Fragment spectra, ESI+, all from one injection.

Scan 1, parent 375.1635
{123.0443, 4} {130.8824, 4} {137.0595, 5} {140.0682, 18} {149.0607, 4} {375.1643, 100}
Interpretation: Unknown. RT = 1.3 min

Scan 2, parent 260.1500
{57.0704, 3} {84.0446, 30}(C4H6NO+) {86.0966, 100}(C5H12N+) {99.0441, 3} {113.0598, 3} {130.0498, 16}(C5H8NO3+) {132.1021, 85}(C6H14NO2+) {137.0608, 3} {147.0802, 3} {198.1131, 19}(C10H16NO3+ (loss of C2H6O2)) {214.1434, 4} {215.0604, 5} {244.1182, 16}(C11H18NO5+ (loss of CH4)) {250.9757, 3}
Interpretation: Ion C12H22NO5+, likely [M+H]+ of C12H21NO5; structure open. Class: Carboxylic acids and derivatives. (p = 0.96). RT = 1.3 min

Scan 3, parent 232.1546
{81.0702, 41}(C6H9+) {83.0495, 36}(C5H7O+) {95.0492, 92}(C6H7O+) {97.0650, 35}(C6H9O+) {99.0443, 51}(C5H7O2+) {113.0599, 100}(C6H9O2+) {127.0756, 56}(C7H11O2+) {137.0600, 32}(C8H9O2+ (loss of C3H13NO2)) {151.0758, 46}(C9H11O2+ (loss of C2H11NO2)) {151.9771, 35} {155.0706, 68}(C8H11O3+ (loss of C3H11NO)) {179.0707, 41} {197.0815, 64} {215.0917, 36}
Interpretation: Ion C11H22NO4+, likely [M+NH4]+ of C11H18O4; structure open. (p = 0.92). RT = 1.3 min

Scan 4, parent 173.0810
{81.0702, 44}(C6H9+ (loss of C2H4O4)) {93.0700, 6}(C7H9+ (loss of CH4O4)) {109.0650, 64}(C7H9O+ (loss of CH2O2 + H2O)) {110.0683, 5} {111.0442, 25}(C6H7O2+ (loss of C2H6O2)) {122.0195, 9} {127.0755, 27}(C7H11O2+ (loss of CH2O2)) {130.9665, 5} {137.0599, 100}(C8H9O2+ (loss of 2 H2O)) {138.0633, 11} {148.9772, 12} {150.0145, 18} {155.0705, 19}(C8H11O3+ (loss of H2O)) {173.0802, 20}(C8H13O4+ precursor)
Interpretation: Composition C8H13O4+; not identified further. (p = 1.00). RT = 1.4 min

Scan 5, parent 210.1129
{69.0703, 4} {87.0443, 5}(C4H7O2+) {95.0494, 3} {95.0858, 2} {96.0445, 46}(C5H6NO+) {99.0442, 2} {105.0337, 54}(C7H5O+) {109.0649, 5}(C7H9O+) {123.0808, 2} {149.0600, 100}(C9H9O2+ (loss of C2H7NO)) {151.0758, 8}(C9H11O2+ (loss of C2H5NO)) {165.0914, 2} {175.0967, 3} {210.1128, 65}(C11H16NO3+ precursor)
Interpretation: Composition C11H16NO3+; not identified further. (p = 0.96). RT = 1.4 min.
Chance of each structure for C11H15NO3 [M+H]+: N,N-bis(2-hydroxyethyl)benzamide, O=C(c1ccccc1)N(CCO)CCO 0.22; other 0.78

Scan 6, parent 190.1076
{81.0702, 11}(C6H9+) {93.0702, 4}(C7H9+ (loss of CH7NO4)) {109.0650, 13}(C7H9O+ (loss of CH7NO3)) {111.0442, 8}(C6H7O2+ (loss of C2H9NO2)) {127.0755, 15}(C7H11O2+ (loss of CH5NO2)) {137.0599, 85}(C8H9O2+ (loss of 2 H2O + NH3)) {138.0632, 9} {139.9822, 4} {155.0705, 38}(C8H11O3+ (loss of H2O + NH3)) {156.0736, 4} {162.0554, 5} {167.9772, 9} {173.0811, 100}(C8H13O4+ (loss of NH3)) {174.0845, 10}
Interpretation: Composition C8H16NO4+; not identified further. (p = 1.00). RT = 1.4 min

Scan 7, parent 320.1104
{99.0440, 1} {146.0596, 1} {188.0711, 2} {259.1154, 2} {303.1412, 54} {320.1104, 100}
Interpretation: Not annotated. RT = 1.5 min

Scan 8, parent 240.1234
{59.0497, 9}(C3H7O+) {69.0704, 7}(C5H9+) {70.0656, 3}(C4H8N+) {73.0288, 7}(C3H5O2+) {89.0599, 38}(C4H9O2+) {99.0441, 5}(C5H7O2+) {105.0337, 19}(C7H5O+) {108.0445, 33}(C6H6NO+) {126.0551, 35}(C6H8NO2+) {133.0861, 15}(C6H13O3+) {163.0755, 18}(C10H11O2+ (loss of C2H7NO2)) {181.0858, 4}(C10H13O3+ (loss of C2H5NO)) {195.1227, 12} {240.1233, 100}(C12H18NO4+ precursor)
Interpretation: Ion formula probably C12H18NO4+. (p = 0.61). RT = 1.5 min

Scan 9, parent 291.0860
{95.0493, 2}(C6H7O+) {123.0442, 49}(C7H7O2+) {124.0474, 4} {139.0391, 100}(C7H7O3+) {140.0424, 8} {147.0442, 17}(C9H7O2+) {151.0392, 3}(C8H7O3+) {161.0600, 4}(C10H9O2+) {165.0549, 18}(C9H9O3+) {179.0704, 3}(C10H11O3+) {207.0655, 8}(C11H11O4+ (loss of C4H4O2)) {291.0860, 5}(C15H15O6+ precursor)
Interpretation: Putatively epicatechin (C15H14O6, [M+H]+): Oc1ccc(C2Oc3cc(O)cc(O)c3CC2O)cc1O Alternative with the same formula: 3`,4,4`,5,7-Pentahydroxyflavan (Oc1cc(O)c2c(c1)OC(c1ccc(O)c(O)c1)CC2O). RT = 1.5 min

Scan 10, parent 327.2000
{73.0288, 9}(C3H5O2+) {87.0442, 16}(C4H7O2+) {89.0599, 100}(C4H9O2+) {99.0443, 2} {103.0392, 10}(C4H7O3+) {107.0704, 2} {133.0860, 56}(C6H13O3+) {134.0897, 3} {177.1121, 12}(C8H17O4+) {247.1189, 10}(C11H19O6+ (loss of C3H12O2)) {283.1748, 19}(C12H27O7+ (loss of C2H4O)) {308.0273, 6}
Interpretation: [M+H]+ of C14H30O8: heptaethylene glycol, OCCOCCOCCOCCOCCOCCOCCO. (p = 0.96). RT = 1.5 min.
Chance of each structure for C14H30O8 [M+H]+: heptaethylene glycol, OCCOCCOCCOCCOCCOCCOCCO 0.96; other 0.04

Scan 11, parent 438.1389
{123.0442, 63}(C7H7O2+) {124.0477, 5} {139.0391, 28}(C7H7O3+) {151.0393, 12}(C8H7O3+) {159.0442, 7}(C10H7O2+) {163.0393, 13}(C9H7O3+) {177.0549, 7}(C10H9O3+) {185.0598, 3} {187.0390, 7}(C11H7O3+) {223.0949, 3} {243.0655, 3} {271.0602, 3} {289.0705, 100}(C15H13O6+) {290.0738, 19}
Interpretation: Ion C20H24NO10+, likely [M+NH4]+ of C20H20O10; structure open. (p = 0.99). RT = 1.5 min

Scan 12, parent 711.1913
{123.0442, 41}(C7H7O2+) {127.0391, 100}(C6H7O3+) {135.0440, 19}(C8H7O2+) {139.0390, 90}(C7H7O3+) {151.0395, 19}(C8H7O3+) {163.0394, 48}(C9H7O3+) {247.0603, 43}(C13H11O5+) {259.0597, 14}(C14H11O5+) {271.0597, 21}(C15H11O5+) {275.0553, 23}(C14H11O6+) {287.0549, 23}(C15H11O6+) {289.0706, 26}(C15H13O6+) {291.0860, 43}(C15H15O6+) {301.0698, 11}(C16H13O6+)
Interpretation: Ion C35H35O16+, likely [M+H]+ of C35H34O16; structure open. (p = 0.96). RT = 1.5 min.
Chance of each structure for C35H34O16 [M+H]+: Oc1cc(O)c2c(c1)OC(c1ccc(O)c(O)c1)C(OC1OCC(O)C(O)C1O)C2c1c(O)cc(O)c2c1OC(c1ccc(O)c(O)c1)C(O)C2 (in silico) 0.16; Oc1cc(O)c2c(c1)OC(c1ccc(O)c(O)c1)C(O)C2c1c(OC2OCC(O)C(O)C2O)cc(O)c2c1OC(c1ccc(O)c(O)c1)C(O)C2 0.06; other 0.78

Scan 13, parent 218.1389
{95.0857, 3} {99.0442, 28}(C5H7O2+) {119.0857, 2} {123.0806, 7}(C8H11O+ (loss of C2H9NO3)) {125.0598, 4} {127.0755, 7}(C7H11O2+ (loss of C3H9NO2)) {137.0963, 6}(C9H13O+ (loss of CH7NO3)) {141.0912, 4}(C8H13O2+ (loss of C2H7NO2)) {147.0807, 3} {155.1069, 13}(C9H15O2+ (loss of CH5NO2)) {165.0913, 25}(C10H13O2+ (loss of 2 H2O + NH3)) {166.0946, 3} {183.1018, 100}(C10H15O3+ (loss of H2O + NH3)) {184.1051, 13}
Interpretation: Ion C10H20NO4+, likely [M+NH4]+ of C10H16O4; structure open. (p = 0.99). RT = 1.5 min.
Chance of each structure for C10H16O4 [M+NH4]+: 6,9-dioxo-decanoic acid, CC(=O)CCC(=O)CCCCC(=O)O 0.18; other 0.82

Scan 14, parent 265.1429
{119.0857, 61}(C9H11+) {135.0806, 91}(C9H11O+) {159.0807, 49}(C11H11O+) {159.1171, 58}(C12H15+) {161.0963, 58}(C11H13O+) {165.0913, 59}(C10H13O2+) {175.0756, 100}(C11H11O2+ (loss of C4H10O2)) {175.1120, 59}(C12H15O+ (loss of C3H6O3)) {187.1120, 63}(C13H15O+ (loss of C2H6O3)) {201.1277, 53}(C14H17O+ (loss of CH2O2 + H2O)) {203.1069, 66}(C13H15O2+ (loss of C2H6O2)) {223.0945, 79} {247.1333, 59}(C15H19O3+ (loss of H2O)) {265.1434, 86}(C15H21O4+ precursor)
Interpretation: Composition C15H21O4+; not identified further. (p = 1.00). RT = 1.5 min

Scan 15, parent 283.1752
{87.0442, 2}(C4H7O2+) {89.0599, 100}(C4H9O2+) {90.0631, 5} {133.0861, 41}(C6H13O3+) {134.0894, 3} {177.1123, 8}(C8H17O4+) {239.1492, 2}(C10H23O6+ (loss of C2H4O)) {283.1762, 4}(C12H27O7+ precursor)
Interpretation: Hexaethylene glycol, C12H26O7, [M+H]+, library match (level 2). SMILES OCCOCCOCCOCCOCCOCCO A positional isomer or stereoisomer could give the same spectrum. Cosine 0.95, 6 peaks. May be an in-source fragment of scan 10. RT = 1.5 min

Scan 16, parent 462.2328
{135.0806, 9}(C9H11O+) {161.0964, 6}(C11H13O+) {165.0915, 6}(C10H13O2+) {175.0757, 12}(C11H11O2+) {187.1118, 8}(C13H15O+) {199.1120, 6}(C14H15O+) {201.1275, 7}(C14H17O+) {203.1069, 12}(C13H15O2+) {217.1227, 8}(C14H17O2+) {229.1226, 9}(C15H17O2+) {247.1330, 33}(C15H19O3+) {248.1360, 6} {265.1435, 100}(C15H21O4+) {266.1469, 19}
Interpretation: Ion C21H36NO10+, likely [M+NH4]+ of C21H32O10; structure open. (p = 0.99). RT = 1.6 min.
Chance of each structure for C21H32O10 [M+NH4]+: dihydrophaseic acid 4-O-glucoside, CC(C=CC1(O)C2(C)COC1(C)CC(OC1OC(CO)C(O)C(O)C1O)C2)=CC(=O)O 0.28; CC1C2(OC3OC(CO)C(O)C(O)C3O)CC34CC(=O)OC3(CC(O)C4C)C1(C)CO2 0.05; other 0.67

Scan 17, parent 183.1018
{93.0700, 40}(C7H9+ (loss of C3H6O3)) {95.0856, 31}(C7H11+ (loss of C3H4O3)) {97.0649, 43}(C6H9O+ (loss of C4H6O2)) {99.0442, 70}(C5H7O2+ (loss of C5H8O)) {113.9638, 20} {119.0857, 18}(C9H11+ (loss of CH2O2 + H2O)) {123.0806, 57}(C8H11O+ (loss of C2H4O2)) {125.0599, 100}(C7H9O2+ (loss of C3H6O)) {127.0755, 13}(C7H11O2+ (loss of C3H4O)) {137.0963, 59}(C9H13O+ (loss of CH2O2)) {147.0806, 22}(C10H11O+ (loss of 2 H2O)) {155.1068, 24}(C9H15O2+ (loss of CO)) {165.0913, 82}(C10H13O2+ (loss of H2O)) {183.1018, 53}(C10H15O3+ precursor)
Interpretation: Composition C10H15O3+; not identified further. (p = 1.00). RT = 1.6 min

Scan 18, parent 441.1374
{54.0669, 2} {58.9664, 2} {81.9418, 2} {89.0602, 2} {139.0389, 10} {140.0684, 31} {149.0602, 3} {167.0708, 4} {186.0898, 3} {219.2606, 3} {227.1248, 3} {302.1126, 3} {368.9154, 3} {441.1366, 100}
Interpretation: Not annotated. RT = 1.6 min

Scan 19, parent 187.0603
{81.0701, 4} {99.0805, 3} {109.0286, 6}(C6H5O2+ (loss of C2H6O3)) {123.0804, 3} {127.0391, 44}(C6H7O3+ (loss of C2H4O2)) {127.0754, 5} {128.0423, 3} {141.0547, 18}(C7H9O3+ (loss of CH2O2)) {151.0757, 4} {154.0581, 7} {155.0341, 100}(C7H7O4+ (loss of CH4O)) {156.0373, 9} {169.0499, 3} {187.0604, 5}(C8H11O5+ precursor)
Interpretation: Ion C8H11O5+, likely [M+H]+ of C8H10O5; structure open. (p = 0.96). RT = 1.6 min.
Chance of each structure for C8H10O5 [M+H]+: 5,6-dimethoxybenzene-1,2,4-triol, COc1c(O)cc(O)c(O)c1OC 0.08; 3,6-dimethoxybenzene-1,2,4-triol, COc1cc(O)c(OC)c(O)c1O (in silico) 0.07; 2,4-dimethoxybenzene-1,3,5-triol, COc1c(O)cc(O)c(OC)c1O 0.04; 4R-Talactone B, COC(=O)CC1=C(O)C(=O)OC1C 0.04; other 0.77

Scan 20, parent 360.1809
{73.0289, 4} {85.0286, 4} {87.0443, 56}(C4H7O2+) {89.0599, 6} {105.0336, 5}(C7H5O+) {131.0704, 13}(C6H11O3+) {140.0470, 3} {155.0707, 5}(C8H11O3+) {163.0757, 13}(C10H11O2+) {181.0498, 100}(C9H9O4+) {199.0601, 5}(C9H11O5+) {217.0387, 11} {219.1229, 6}(C10H19O5+) {235.0492, 4}
Interpretation: Composition C20H26NO5+; not identified further. (p = 0.99). RT = 1.6 min

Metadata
Organism: Homo sapiens
MS platform: Q Exactive
Sample: material: feces; extract: ethanol-water (9:1); method: C18 reverse phase, positive ESI, Q Exactive; time: day 6
Repository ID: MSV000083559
